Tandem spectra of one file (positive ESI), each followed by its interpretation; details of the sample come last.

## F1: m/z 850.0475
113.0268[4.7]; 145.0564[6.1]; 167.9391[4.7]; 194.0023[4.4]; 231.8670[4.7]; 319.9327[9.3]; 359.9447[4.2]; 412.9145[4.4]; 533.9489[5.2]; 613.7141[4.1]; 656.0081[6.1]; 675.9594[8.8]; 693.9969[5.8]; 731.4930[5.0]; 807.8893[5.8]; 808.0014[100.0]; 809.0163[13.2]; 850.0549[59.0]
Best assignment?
Not annotated. Eluted at 2.2 min.

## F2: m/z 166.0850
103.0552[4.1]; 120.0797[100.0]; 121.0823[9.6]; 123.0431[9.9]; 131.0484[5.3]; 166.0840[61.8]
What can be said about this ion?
Composition C9H12NO2+; not identified further. (p = 1.00). Eluted at 0.6 min.
Assigned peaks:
  120.0797 C8H10N+ (loss of CH2O2)
  123.0431 C7H7O2+ (loss of C2H5N)
  131.0484 C9H7O+ (loss of H2O + NH3)
  166.0840 C9H12NO2+ (precursor)

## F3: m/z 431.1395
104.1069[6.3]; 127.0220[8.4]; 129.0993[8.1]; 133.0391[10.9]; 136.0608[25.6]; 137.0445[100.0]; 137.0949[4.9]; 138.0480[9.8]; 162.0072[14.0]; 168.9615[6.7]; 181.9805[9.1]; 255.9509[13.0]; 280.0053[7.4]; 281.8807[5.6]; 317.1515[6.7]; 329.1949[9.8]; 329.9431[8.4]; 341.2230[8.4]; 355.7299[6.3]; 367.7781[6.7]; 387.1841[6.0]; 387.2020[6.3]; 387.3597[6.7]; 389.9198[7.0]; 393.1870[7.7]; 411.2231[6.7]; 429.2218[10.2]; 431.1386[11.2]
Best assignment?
No annotation. Eluted at 1.7 min.

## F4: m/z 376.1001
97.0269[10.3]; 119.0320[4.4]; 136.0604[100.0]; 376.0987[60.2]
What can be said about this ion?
C12H19N5O7P+; most likely C12H18N5O7P as [M+H]+. No structure assigned. (p = 0.93). Eluted at 2.9 min.
Candidates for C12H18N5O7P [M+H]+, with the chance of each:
  CCOP(=O)(O)OCC1OC(n2cnc3c(N)ncnc32)C(O)C1O: 0.26
  not listed: 0.74
Assigned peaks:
  97.0269 C5H5O2+
  119.0320 C4H7O4+
  376.0987 C12H19N5O7P+ (precursor)

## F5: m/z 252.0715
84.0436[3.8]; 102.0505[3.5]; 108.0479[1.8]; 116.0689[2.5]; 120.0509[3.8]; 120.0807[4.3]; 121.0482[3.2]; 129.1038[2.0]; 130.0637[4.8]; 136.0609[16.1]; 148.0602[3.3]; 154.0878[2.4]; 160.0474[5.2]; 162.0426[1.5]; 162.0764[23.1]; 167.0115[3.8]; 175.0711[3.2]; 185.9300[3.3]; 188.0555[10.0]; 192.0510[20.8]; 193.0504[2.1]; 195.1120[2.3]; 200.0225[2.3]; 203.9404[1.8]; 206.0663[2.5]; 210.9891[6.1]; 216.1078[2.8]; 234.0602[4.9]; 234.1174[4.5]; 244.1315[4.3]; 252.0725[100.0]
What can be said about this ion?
Composition C9H10N5O4+; not identified further. Likely class: Carboxylic acids and derivatives. (p = 1.00). Eluted at 3.2 min.
Assigned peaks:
  84.0436 C4H6NO+
  136.0609 C5H6N5+
  162.0764 C7H8N5+ (loss of C2H2O4)
  188.0555 C8H6N5O+ (loss of CH2O2 + H2O)
  192.0510 C7H6N5O2+ (loss of C2H4O2)
  206.0663 C8H8N5O2+ (loss of CH2O2)
  234.0602 C9H8N5O3+ (loss of H2O)
  252.0725 C9H10N5O4+ (precursor)

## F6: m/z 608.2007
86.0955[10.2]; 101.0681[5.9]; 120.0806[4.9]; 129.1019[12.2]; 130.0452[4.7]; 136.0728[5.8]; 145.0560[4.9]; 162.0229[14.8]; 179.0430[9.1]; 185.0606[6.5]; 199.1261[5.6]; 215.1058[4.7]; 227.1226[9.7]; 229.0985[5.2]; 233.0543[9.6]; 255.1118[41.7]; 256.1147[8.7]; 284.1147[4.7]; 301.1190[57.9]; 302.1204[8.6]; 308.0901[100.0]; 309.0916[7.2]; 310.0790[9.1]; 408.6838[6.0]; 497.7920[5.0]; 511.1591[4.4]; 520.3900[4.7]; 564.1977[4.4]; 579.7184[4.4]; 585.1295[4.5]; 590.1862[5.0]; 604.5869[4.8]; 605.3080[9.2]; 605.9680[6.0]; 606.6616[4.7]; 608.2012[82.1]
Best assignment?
Formula C24H27F2N9O8 ([M+H]+), rings plus double bonds: 15. No structure assigned. Eluted at 4.5 min.
Assigned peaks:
  86.0955 C5H12N+
  129.1019 C6H13N2O+
  162.0229 C5H4F2N2O2+•
  199.1261 C12H17F2+
  590.1862 C24H26F2N9O7+ (loss of H2O)
  608.2012 C24H28F2N9O8+ (precursor)

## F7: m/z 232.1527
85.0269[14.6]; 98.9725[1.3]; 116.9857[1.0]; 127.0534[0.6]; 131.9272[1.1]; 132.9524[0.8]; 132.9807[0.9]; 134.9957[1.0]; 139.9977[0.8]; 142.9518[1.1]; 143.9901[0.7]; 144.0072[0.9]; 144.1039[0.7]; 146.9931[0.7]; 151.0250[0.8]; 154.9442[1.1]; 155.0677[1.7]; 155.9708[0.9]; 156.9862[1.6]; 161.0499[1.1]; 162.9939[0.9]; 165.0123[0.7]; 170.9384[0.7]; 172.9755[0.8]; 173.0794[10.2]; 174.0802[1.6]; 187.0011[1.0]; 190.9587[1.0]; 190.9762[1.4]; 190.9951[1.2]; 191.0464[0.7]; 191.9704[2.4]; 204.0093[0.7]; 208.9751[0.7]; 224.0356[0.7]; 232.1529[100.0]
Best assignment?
Composition C11H22NO4+; not identified further. (p = 0.99). Eluted at 2.3 min.
Assigned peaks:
  85.0269 C4H5O2+
  127.0534 C10H7+
  173.0794 C8H13O4+ (loss of C3H9N)
  232.1529 C11H22NO4+ (precursor)

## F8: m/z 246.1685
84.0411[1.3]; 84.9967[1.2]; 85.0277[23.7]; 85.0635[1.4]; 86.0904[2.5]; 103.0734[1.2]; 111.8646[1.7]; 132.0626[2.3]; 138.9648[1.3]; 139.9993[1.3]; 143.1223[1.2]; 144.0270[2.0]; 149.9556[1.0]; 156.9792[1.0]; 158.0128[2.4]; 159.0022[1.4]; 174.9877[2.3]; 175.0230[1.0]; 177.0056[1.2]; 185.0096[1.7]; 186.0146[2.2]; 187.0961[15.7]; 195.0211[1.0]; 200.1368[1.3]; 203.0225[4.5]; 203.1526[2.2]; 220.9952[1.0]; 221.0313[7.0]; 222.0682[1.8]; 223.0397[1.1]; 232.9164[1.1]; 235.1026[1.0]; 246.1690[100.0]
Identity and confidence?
Composition C12H24NO4+; not identified further. (p = 0.99). Eluted at 3.5 min.
Assigned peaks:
  85.0277 C4H5O2+
  85.0635 C5H9O+
  103.0734 C5H11O2+
  187.0961 C9H15O4+ (loss of C3H9N)
  246.1690 C12H24NO4+ (precursor)

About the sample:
Organism or sample type: Mus musculus
Mass spectrometer: Bruker impact HD (Q-TOF)
Preparation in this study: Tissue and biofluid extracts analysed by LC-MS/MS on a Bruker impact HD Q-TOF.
Time: embryonic day 17.5
Study: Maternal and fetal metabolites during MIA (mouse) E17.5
